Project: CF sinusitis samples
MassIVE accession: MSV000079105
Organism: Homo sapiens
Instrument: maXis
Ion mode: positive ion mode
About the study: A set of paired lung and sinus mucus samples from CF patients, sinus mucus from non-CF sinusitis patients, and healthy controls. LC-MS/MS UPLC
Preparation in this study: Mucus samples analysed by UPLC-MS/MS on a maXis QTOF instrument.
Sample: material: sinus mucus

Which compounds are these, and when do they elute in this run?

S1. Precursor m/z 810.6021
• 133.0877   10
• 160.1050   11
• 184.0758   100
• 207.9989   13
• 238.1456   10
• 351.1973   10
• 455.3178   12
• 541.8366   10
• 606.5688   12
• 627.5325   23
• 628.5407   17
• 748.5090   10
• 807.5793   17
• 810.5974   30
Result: Fragments are those of a phosphatidylcholine. Mass fits PC 38:4, C46H84NO8P, as [M+H]+. Only the total of carbons and double bonds is known. It comes off at 8.47 min.
Peak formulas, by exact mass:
- 184.0758 C12H10NO+
- 238.1456 C13H20NO3+
- 351.1973 C23H27O3+
- 810.5974 precursor

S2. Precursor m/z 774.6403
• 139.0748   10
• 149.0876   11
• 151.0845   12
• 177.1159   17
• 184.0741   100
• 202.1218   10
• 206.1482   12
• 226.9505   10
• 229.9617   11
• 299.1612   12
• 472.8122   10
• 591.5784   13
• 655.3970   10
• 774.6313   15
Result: Level 3: PC O-36:1 | C44H88NO7P | [M+H]+. It comes off at 8.12 min.
Peak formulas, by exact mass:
- 177.1159 C11H15NO+•
- 184.0741 C5H15NO4P+
- 591.5784 C42H73N+•

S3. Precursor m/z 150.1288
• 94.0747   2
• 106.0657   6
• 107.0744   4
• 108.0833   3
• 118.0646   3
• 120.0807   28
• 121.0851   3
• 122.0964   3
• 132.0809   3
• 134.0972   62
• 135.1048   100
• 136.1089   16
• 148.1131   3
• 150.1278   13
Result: Composition C10H16N+; not identified further. Likely class: Pyridines and derivatives. It comes off at 7.34 min.
Peak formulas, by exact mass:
- 106.0657 C7H8N+
- 120.0807 C8H10N+
- 134.0972 C9H12N+
- 135.1048 C9H13N+•
- 150.1278 precursor

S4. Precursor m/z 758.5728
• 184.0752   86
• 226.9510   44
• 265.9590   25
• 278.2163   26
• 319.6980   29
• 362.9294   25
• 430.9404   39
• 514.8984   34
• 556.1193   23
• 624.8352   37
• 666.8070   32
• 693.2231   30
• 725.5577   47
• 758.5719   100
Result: Fragments are those of a phosphatidylcholine. Mass fits PC 34:2, C42H80NO8P, as [M+H]+. It comes off at 9.78 min.
Peak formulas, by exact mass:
- 184.0752 C5H15NO4P+
- 758.5719 precursor

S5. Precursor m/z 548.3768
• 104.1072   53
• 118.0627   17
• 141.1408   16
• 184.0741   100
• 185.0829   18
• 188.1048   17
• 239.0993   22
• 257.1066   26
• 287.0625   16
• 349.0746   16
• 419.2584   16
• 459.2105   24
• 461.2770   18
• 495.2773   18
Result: Lipid: LPC 20:2 (C28H54NO7P, [M+H]+). It comes off at 6.60 min.
Peak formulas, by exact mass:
- 104.1072 C5H14NO+
- 184.0741 C5H15NO4P+
- 419.2584 C21H40O6P+
